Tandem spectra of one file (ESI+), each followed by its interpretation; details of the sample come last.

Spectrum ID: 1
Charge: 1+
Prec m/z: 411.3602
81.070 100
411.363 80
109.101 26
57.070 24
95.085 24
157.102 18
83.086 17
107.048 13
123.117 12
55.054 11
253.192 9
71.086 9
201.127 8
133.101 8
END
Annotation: The ion is C29H47O+. Class: Steroids and steroid derivatives. Eluted at 16.8 min.
Peaks:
  55.054 C4H7+
  57.070 C4H9+
  71.086 C5H11+
  81.070 C6H9+
  83.086 C6H11+
  95.085 C7H11+
  107.048 C7H7O+
  109.101 C8H13+
  123.117 C9H15+
  133.101 C10H13+
  157.102 C12H13+
  201.127 C14H17O+
  411.363 C29H47O+ (precursor)

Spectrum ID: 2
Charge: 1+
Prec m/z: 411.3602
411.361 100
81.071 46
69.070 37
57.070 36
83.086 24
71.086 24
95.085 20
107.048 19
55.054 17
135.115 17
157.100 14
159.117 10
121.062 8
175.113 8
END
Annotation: The ion is C29H47O+. Eluted at 16.6 min.
Peaks:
  55.054 C4H7+
  57.070 C4H9+
  69.070 C5H9+
  71.086 C5H11+
  81.071 C6H9+
  83.086 C6H11+
  95.085 C7H11+
  159.117 C12H15+
  411.361 C29H47O+ (precursor)

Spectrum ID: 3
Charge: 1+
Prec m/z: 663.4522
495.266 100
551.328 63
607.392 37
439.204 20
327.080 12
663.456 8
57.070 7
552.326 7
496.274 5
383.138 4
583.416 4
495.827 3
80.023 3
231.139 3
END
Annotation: Formula C42H63O4P, ion [M+H]+. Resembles Tris(2,4-di-tert-butylphenyl)phosphate (CC(C)(C)c1ccc(OP(=O)(Oc2ccc(C(C)(C)C)cc2C(C)(C)C)Oc2ccc(C(C)(C)C)cc2C(C)(C)C)c(C(C)(C)C)c1) but not peak for peak; possibly an isomer. Eluted at 16.7 min.
Peaks:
  439.204 C26H32O4P+
  495.266 C30H40O4P+
  551.328 C34H48O4P+
  607.392 C38H56O4P+
  663.456 C42H64O4P+ (precursor)

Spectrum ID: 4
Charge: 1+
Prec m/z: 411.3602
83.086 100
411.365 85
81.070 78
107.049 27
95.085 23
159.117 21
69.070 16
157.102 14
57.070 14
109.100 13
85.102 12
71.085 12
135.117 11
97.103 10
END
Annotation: The ion is C29H47O+. Eluted at 16.6 min.
Peaks:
  57.070 C4H9+
  69.070 C5H9+
  71.085 C5H11+
  81.070 C6H9+
  83.086 C6H11+
  85.102 C6H13+
  95.085 C7H11+
  107.049 C7H7O+
  135.117 C10H15+
  157.102 C12H13+
  159.117 C12H15+
  411.365 C29H47O+ (precursor)

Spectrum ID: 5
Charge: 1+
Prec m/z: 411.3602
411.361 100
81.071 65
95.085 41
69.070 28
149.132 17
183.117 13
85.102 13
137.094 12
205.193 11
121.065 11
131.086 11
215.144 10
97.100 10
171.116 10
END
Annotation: The ion is C29H47O+. Eluted at 16.8 min.
Peaks:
  69.070 C5H9+
  81.071 C6H9+
  85.102 C6H13+
  95.085 C7H11+
  121.065 C8H9O+
  131.086 C10H11+
  171.116 C13H15+
  183.117 C14H15+
  215.144 C15H19O+
  411.361 C29H47O+ (precursor)

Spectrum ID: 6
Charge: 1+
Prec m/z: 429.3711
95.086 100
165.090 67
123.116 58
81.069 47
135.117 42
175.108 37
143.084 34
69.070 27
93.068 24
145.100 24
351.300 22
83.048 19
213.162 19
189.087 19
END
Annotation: The ion is C29H49O2+. Eluted at 16.9 min.
Peaks:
  69.070 C5H9+
  81.069 C6H9+
  95.086 C7H11+
  123.116 C9H15+
  135.117 C10H15+
  145.100 C11H13+
  165.090 C10H13O2+

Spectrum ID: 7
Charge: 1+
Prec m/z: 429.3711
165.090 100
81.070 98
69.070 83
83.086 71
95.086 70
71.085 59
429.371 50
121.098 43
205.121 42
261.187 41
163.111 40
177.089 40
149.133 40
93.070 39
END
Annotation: The ion is C29H49O2+. Eluted at 16.7 min.
Peaks:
  69.070 C5H9+
  71.085 C5H11+
  81.070 C6H9+
  83.086 C6H11+
  93.070 C7H9+
  95.086 C7H11+
  149.133 C11H17+
  163.111 C11H15O+
  165.090 C10H13O2+
  429.371 C29H49O2+ (precursor)

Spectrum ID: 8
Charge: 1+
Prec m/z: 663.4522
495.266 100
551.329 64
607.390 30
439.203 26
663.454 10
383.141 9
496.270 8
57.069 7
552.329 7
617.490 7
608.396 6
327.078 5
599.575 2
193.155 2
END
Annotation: C42H63O4P, seen as [M+H]+. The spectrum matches Tris(2,4-di-tert-butylphenyl)phosphate, CC(C)(C)c1ccc(OP(=O)(Oc2ccc(C(C)(C)C)cc2C(C)(C)C)Oc2ccc(C(C)(C)C)cc2C(C)(C)C)c(C(C)(C)C)c1 (MSI level 2). Stereochemistry is not determined. Compound class: Organic acids and derivatives / Organic phosphoric acids and derivatives. Eluted at 16.7 min.
Peaks:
  383.141 C22H24O4P+
  439.203 C26H32O4P+
  495.266 C30H40O4P+
  551.329 C34H48O4P+
  607.390 C38H56O4P+
  663.454 C42H64O4P+ (precursor)

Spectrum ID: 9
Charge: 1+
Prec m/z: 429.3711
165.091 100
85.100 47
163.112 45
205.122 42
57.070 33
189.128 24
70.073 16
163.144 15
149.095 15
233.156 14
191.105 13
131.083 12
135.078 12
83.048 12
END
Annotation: The ion is C29H49O2+. Eluted at 16.8 min.
Peaks:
  57.070 C4H9+
  85.100 C6H13+
  163.112 C11H15O+
  165.091 C10H13O2+
  189.128 C13H17O+
  205.122 C13H17O2+

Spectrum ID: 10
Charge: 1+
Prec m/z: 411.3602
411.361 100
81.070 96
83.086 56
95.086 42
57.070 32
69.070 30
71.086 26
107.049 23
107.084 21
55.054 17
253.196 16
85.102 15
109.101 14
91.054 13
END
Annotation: The ion is C29H47O+. Eluted at 16.6 min.
Peaks:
  55.054 C4H7+
  57.070 C4H9+
  69.070 C5H9+
  71.086 C5H11+
  81.070 C6H9+
  83.086 C6H11+
  85.102 C6H13+
  91.054 C7H7+
  95.086 C7H11+
  107.049 C7H7O+
  109.101 C8H13+
  253.196 C19H25+
  411.361 C29H47O+ (precursor)
Candidates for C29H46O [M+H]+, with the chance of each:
  CCC(CCC(C)C1CCC2C3CC=C4CC(=O)C=CC4(C)C3CCC12C)C(C)C 0.15
  Stigmasta-3,5-dien-7-one, CCC(CCC(C)C1CCC2C3C(=O)C=C4C=CCCC4(C)C3CCC12C)C(C)C 0.11
  not listed 0.74

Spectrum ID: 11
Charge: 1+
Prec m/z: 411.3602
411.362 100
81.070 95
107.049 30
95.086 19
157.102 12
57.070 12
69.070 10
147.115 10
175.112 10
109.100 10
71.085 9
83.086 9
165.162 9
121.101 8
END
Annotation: The ion is C29H47O+. Class: Steroids and steroid derivatives. Eluted at 16.7 min.
Peaks:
  57.070 C4H9+
  69.070 C5H9+
  71.085 C5H11+
  81.070 C6H9+
  83.086 C6H11+
  95.086 C7H11+
  107.049 C7H7O+
  109.100 C8H13+
  157.102 C12H13+
  175.112 C12H15O+
  411.362 C29H47O+ (precursor)

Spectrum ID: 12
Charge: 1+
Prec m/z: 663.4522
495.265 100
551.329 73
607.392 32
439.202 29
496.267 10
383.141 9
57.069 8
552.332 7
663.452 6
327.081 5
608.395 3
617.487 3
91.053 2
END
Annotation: Neutral formula C42H63O4P ([M+H]+); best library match Tris(2,4-di-tert-butylphenyl)phosphate, SMILES CC(C)(C)c1ccc(OP(=O)(Oc2ccc(C(C)(C)C)cc2C(C)(C)C)Oc2ccc(C(C)(C)C)cc2C(C)(C)C)c(C(C)(C)C)c1. Eluted at 16.6 min.
Peaks:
  383.141 C22H24O4P+
  439.202 C26H32O4P+
  495.265 C30H40O4P+
  551.329 C34H48O4P+
  607.392 C38H56O4P+
  663.452 C42H64O4P+ (precursor)

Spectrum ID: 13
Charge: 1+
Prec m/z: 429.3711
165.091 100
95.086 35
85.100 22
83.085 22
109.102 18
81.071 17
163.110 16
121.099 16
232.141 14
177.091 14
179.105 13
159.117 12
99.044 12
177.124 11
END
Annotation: The ion is C29H49O2+. Eluted at 16.7 min.
Peaks:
  81.071 C6H9+
  83.085 C6H11+
  85.100 C6H13+
  95.086 C7H11+
  99.044 C5H7O2+
  109.102 C8H13+
  159.117 C12H15+
  165.091 C10H13O2+
  177.091 C11H13O2+

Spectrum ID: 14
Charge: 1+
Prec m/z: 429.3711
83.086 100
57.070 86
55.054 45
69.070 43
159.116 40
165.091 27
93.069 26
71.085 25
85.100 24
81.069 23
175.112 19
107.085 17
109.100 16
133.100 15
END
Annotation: The ion is C29H49O2+. Eluted at 16.6 min.
Peaks:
  55.054 C4H7+
  57.070 C4H9+
  69.070 C5H9+
  71.085 C5H11+
  83.086 C6H11+
  85.100 C6H13+
  93.069 C7H9+
  107.085 C8H11+
  159.116 C12H15+
  165.091 C10H13O2+
  175.112 C12H15O+

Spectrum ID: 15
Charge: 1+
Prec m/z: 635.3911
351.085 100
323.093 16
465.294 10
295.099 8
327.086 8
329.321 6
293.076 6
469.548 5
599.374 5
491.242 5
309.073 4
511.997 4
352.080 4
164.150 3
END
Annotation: No confident match or formula. Eluted at 16.9 min.

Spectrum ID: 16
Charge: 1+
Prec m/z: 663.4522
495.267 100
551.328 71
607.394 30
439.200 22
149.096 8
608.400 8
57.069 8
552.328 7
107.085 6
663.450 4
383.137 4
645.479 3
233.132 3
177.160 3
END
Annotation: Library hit: Tris(2,4-di-tert-butylphenyl)phosphate; C42H63O4P; [M+H]+; CC(C)(C)c1ccc(OP(=O)(Oc2ccc(C(C)(C)C)cc2C(C)(C)C)Oc2ccc(C(C)(C)C)cc2C(C)(C)C)c(C(C)(C)C)c1. Class: Organic phosphoric acids and derivatives. Eluted at 16.8 min.
Peaks:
  495.267 C30H40O4P+
  551.328 C34H48O4P+
  607.394 C38H56O4P+
  663.450 C42H64O4P+ (precursor)

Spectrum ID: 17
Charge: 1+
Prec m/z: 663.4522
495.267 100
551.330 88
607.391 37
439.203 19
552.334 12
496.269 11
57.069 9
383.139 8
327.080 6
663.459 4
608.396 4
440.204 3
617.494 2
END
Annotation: Tris(2,4-di-tert-butylphenyl)phosphate, C42H63O4P, [M+H]+, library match (level 2). SMILES CC(C)(C)c1ccc(OP(=O)(Oc2ccc(C(C)(C)C)cc2C(C)(C)C)Oc2ccc(C(C)(C)C)cc2C(C)(C)C)c(C(C)(C)C)c1. Eluted at 16.5 min.
Peaks:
  439.203 C26H32O4P+
  495.267 C30H40O4P+
  551.330 C34H48O4P+
  607.391 C38H56O4P+
  663.459 C42H64O4P+ (precursor)

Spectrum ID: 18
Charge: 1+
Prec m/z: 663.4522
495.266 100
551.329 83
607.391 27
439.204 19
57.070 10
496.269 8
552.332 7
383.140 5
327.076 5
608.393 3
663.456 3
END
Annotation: C42H63O4P, seen as [M+H]+. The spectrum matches Tris(2,4-di-tert-butylphenyl)phosphate, CC(C)(C)c1ccc(OP(=O)(Oc2ccc(C(C)(C)C)cc2C(C)(C)C)Oc2ccc(C(C)(C)C)cc2C(C)(C)C)c(C(C)(C)C)c1 (MSI level 2). (Organic phosphoric acids and derivatives). Eluted at 16.6 min.
Peaks:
  383.140 C22H24O4P+
  439.204 C26H32O4P+
  495.266 C30H40O4P+
  551.329 C34H48O4P+
  607.391 C38H56O4P+
  663.456 C42H64O4P+ (precursor)

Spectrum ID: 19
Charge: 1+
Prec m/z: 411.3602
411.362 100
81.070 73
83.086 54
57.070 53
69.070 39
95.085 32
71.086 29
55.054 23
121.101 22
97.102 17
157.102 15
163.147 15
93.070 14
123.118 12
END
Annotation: The ion is C29H47O+. Eluted at 16.7 min.
Peaks:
  55.054 C4H7+
  57.070 C4H9+
  69.070 C5H9+
  71.086 C5H11+
  81.070 C6H9+
  83.086 C6H11+
  93.070 C7H9+
  95.085 C7H11+
  97.102 C7H13+
  123.118 C9H15+
  157.102 C12H13+
  163.147 C12H19+
  411.362 C29H47O+ (precursor)

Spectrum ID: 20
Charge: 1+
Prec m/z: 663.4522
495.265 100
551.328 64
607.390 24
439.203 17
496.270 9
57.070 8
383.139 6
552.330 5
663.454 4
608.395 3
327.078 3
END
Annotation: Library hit: Tris(2,4-di-tert-butylphenyl)phosphate; C42H63O4P; [M+H]+; CC(C)(C)c1ccc(OP(=O)(Oc2ccc(C(C)(C)C)cc2C(C)(C)C)Oc2ccc(C(C)(C)C)cc2C(C)(C)C)c(C(C)(C)C)c1. Isomers are not excluded. Eluted at 16.6 min.
Peaks:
  439.203 C26H32O4P+
  495.265 C30H40O4P+
  551.328 C34H48O4P+
  607.390 C38H56O4P+
  663.454 C42H64O4P+ (precursor)

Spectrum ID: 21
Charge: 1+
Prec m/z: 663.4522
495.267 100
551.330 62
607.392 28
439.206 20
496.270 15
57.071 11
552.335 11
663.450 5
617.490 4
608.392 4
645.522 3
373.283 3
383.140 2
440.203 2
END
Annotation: Putatively Tris(2,4-di-tert-butylphenyl)phosphate (C42H63O4P, [M+H]+): CC(C)(C)c1ccc(OP(=O)(Oc2ccc(C(C)(C)C)cc2C(C)(C)C)Oc2ccc(C(C)(C)C)cc2C(C)(C)C)c(C(C)(C)C)c1. Class: Organic acids and derivatives > Organic phosphoric acids and derivatives. Eluted at 16.7 min.
Peaks:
  383.140 C22H24O4P+
  495.267 C30H40O4P+
  551.330 C34H48O4P+
  607.392 C38H56O4P+
  663.450 C42H64O4P+ (precursor)

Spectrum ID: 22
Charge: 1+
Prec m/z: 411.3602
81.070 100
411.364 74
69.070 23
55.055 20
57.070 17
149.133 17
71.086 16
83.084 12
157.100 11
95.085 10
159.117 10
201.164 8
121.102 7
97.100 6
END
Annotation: The ion is C29H47O+. Class: Steroids and steroid derivatives. Eluted at 16.7 min.
Peaks:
  55.055 C4H7+
  57.070 C4H9+
  69.070 C5H9+
  71.086 C5H11+
  81.070 C6H9+
  95.085 C7H11+
  149.133 C11H17+
  157.100 C12H13+
  159.117 C12H15+
  201.164 C15H21+
  411.364 C29H47O+ (precursor)

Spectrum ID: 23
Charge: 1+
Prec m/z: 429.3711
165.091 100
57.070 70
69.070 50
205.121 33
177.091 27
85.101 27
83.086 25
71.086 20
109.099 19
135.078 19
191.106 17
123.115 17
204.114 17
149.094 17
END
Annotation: The ion is C29H49O2+. Eluted at 16.7 min.
Peaks:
  57.070 C4H9+
  69.070 C5H9+
  71.086 C5H11+
  83.086 C6H11+
  85.101 C6H13+
  165.091 C10H13O2+
  177.091 C11H13O2+
  191.106 C12H15O2+
  204.114 C13H16O2+•

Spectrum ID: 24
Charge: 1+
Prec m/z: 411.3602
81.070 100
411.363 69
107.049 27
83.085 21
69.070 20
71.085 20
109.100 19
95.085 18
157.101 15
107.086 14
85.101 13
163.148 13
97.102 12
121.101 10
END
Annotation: The ion is C29H47O+. Class: Steroids and steroid derivatives. Eluted at 16.7 min.
Peaks:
  69.070 C5H9+
  71.085 C5H11+
  81.070 C6H9+
  83.085 C6H11+
  85.101 C6H13+
  95.085 C7H11+
  97.102 C7H13+
  107.049 C7H7O+
  107.086 C8H11+
  109.100 C8H13+
  157.101 C12H13+
  163.148 C12H19+
  411.363 C29H47O+ (precursor)

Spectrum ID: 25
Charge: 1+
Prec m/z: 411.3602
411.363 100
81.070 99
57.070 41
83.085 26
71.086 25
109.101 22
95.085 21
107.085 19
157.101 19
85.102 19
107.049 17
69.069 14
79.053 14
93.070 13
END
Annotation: The ion is C29H47O+. Eluted at 16.6 min.
Peaks:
  57.070 C4H9+
  71.086 C5H11+
  81.070 C6H9+
  83.085 C6H11+
  85.102 C6H13+
  93.070 C7H9+
  95.085 C7H11+
  107.049 C7H7O+
  107.085 C8H11+
  109.101 C8H13+
  157.101 C12H13+
  411.363 C29H47O+ (precursor)

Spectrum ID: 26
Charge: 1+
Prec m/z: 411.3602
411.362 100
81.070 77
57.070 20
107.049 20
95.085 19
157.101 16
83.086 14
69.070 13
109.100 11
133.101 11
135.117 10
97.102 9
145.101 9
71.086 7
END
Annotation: The ion is C29H47O+. Class: Steroids and steroid derivatives. Eluted at 16.7 min.
Peaks:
  57.070 C4H9+
  69.070 C5H9+
  71.086 C5H11+
  81.070 C6H9+
  83.086 C6H11+
  97.102 C7H13+
  107.049 C7H7O+
  109.100 C8H13+
  133.101 C10H13+
  135.117 C10H15+
  145.101 C11H13+
  157.101 C12H13+
  411.362 C29H47O+ (precursor)

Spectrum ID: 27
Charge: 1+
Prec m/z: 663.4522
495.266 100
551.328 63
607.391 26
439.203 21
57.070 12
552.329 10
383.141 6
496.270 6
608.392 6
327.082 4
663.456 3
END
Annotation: [M+H]+ of Tris(2,4-di-tert-butylphenyl)phosphate (C42H63O4P); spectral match. CC(C)(C)c1ccc(OP(=O)(Oc2ccc(C(C)(C)C)cc2C(C)(C)C)Oc2ccc(C(C)(C)C)cc2C(C)(C)C)c(C(C)(C)C)c1. Eluted at 16.6 min.
Peaks:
  383.141 C22H24O4P+
  439.203 C26H32O4P+
  495.266 C30H40O4P+
  551.328 C34H48O4P+
  607.391 C38H56O4P+
  663.456 C42H64O4P+ (precursor)

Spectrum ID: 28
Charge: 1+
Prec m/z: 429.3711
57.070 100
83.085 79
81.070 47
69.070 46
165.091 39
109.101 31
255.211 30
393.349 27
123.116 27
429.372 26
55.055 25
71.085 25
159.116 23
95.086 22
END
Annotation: The ion is C29H49O2+. Eluted at 16.6 min.
Peaks:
  55.055 C4H7+
  57.070 C4H9+
  69.070 C5H9+
  71.085 C5H11+
  81.070 C6H9+
  83.085 C6H11+
  95.086 C7H11+
  109.101 C8H13+
  123.116 C9H15+
  165.091 C10H13O2+
  255.211 C19H27+
  429.372 C29H49O2+ (precursor)

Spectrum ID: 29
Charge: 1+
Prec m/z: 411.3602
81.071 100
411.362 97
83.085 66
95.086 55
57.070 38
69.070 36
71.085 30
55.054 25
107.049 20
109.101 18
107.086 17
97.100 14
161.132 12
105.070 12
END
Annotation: The ion is C29H47O+. Eluted at 16.6 min.
Peaks:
  55.054 C4H7+
  57.070 C4H9+
  69.070 C5H9+
  71.085 C5H11+
  81.071 C6H9+
  83.085 C6H11+
  95.086 C7H11+
  97.100 C7H13+
  105.070 C8H9+
  107.049 C7H7O+
  107.086 C8H11+
  109.101 C8H13+
  161.132 C12H17+
  411.362 C29H47O+ (precursor)

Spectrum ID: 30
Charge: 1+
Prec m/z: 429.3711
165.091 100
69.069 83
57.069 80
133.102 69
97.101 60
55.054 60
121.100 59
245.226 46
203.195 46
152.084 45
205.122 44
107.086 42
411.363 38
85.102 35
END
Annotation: The ion is C29H49O2+. Eluted at 16.8 min.
Peaks:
  55.054 C4H7+
  57.069 C4H9+
  85.102 C6H13+
  97.101 C7H13+
  107.086 C8H11+
  133.102 C10H13+
  152.084 C9H12O2+•
  165.091 C10H13O2+
  205.122 C13H17O2+
  245.226 C18H29+
  411.363 C29H47O+

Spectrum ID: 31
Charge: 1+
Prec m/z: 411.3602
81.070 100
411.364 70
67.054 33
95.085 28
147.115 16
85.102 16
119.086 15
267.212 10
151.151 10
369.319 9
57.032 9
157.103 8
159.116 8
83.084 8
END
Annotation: The ion is C29H47O+. Eluted at 16.8 min.
Peaks:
  67.054 C5H7+
  81.070 C6H9+
  85.102 C6H13+
  95.085 C7H11+
  119.086 C9H11+
  267.212 C20H27+
  411.364 C29H47O+ (precursor)
Candidates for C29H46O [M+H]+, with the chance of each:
  CCC(C=CC(C)C1CCC2C3CC(=O)C45CC4CCC5(C)C3CCC12C)C(C)C 0.11
  Stigmasta-3,5-dien-7-one, CCC(CCC(C)C1CCC2C3C(=O)C=C4C=CCCC4(C)C3CCC12C)C(C)C 0.10
  CC(CC1=CCCCCC1)C1CCC2C3CC=C4CC(O)CCC4(C)C3CCC12C 0.06
  Calysterol, CC(C)C1=C(CC(C)C2CCC3C4CC=C5CC(O)CCC5(C)C4CCC23C)C1C 0.06
  CC1=C(C(C)C)C1CC(C)C1CCC2C3CC=C4CC(O)CCC4(C)C3CCC12C 0.04
  not listed 0.63

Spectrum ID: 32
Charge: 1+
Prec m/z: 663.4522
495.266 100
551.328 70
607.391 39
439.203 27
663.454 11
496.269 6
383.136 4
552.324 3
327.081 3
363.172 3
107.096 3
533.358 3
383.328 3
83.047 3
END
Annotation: [M+H]+, C42H63O4P, CC(C)(C)c1ccc(OP(=O)(Oc2ccc(C(C)(C)C)cc2C(C)(C)C)Oc2ccc(C(C)(C)C)cc2C(C)(C)C)c(C(C)(C)C)c1, Tris(2,4-di-tert-butylphenyl)phosphate [level 2] Stereochemistry is not determined. Eluted at 16.7 min.
Peaks:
  439.203 C26H32O4P+
  495.266 C30H40O4P+
  551.328 C34H48O4P+
  607.391 C38H56O4P+
  663.454 C42H64O4P+ (precursor)

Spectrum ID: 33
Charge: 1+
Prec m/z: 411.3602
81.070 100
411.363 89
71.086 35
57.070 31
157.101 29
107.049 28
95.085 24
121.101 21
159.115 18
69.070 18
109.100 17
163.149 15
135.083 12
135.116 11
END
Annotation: The ion is C29H47O+. Class: Steroids and steroid derivatives. Eluted at 16.6 min.
Peaks:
  57.070 C4H9+
  69.070 C5H9+
  71.086 C5H11+
  81.070 C6H9+
  95.085 C7H11+
  107.049 C7H7O+
  135.116 C10H15+
  157.101 C12H13+
  411.363 C29H47O+ (precursor)

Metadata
Species: Sandwithia guyanensis
Acquired on: 6520 Quadrupole Time-of-Flight LC/MS
Preparation in this study: Bark extract fractionated chromatographically; fractions analysed by LC-MS/MS in positive mode on an Agilent 6520 QTOF.
Material: bark
Fraction: F5
Project: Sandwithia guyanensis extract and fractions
Tags: Sandwithia, Euphorbiaceae
Accession: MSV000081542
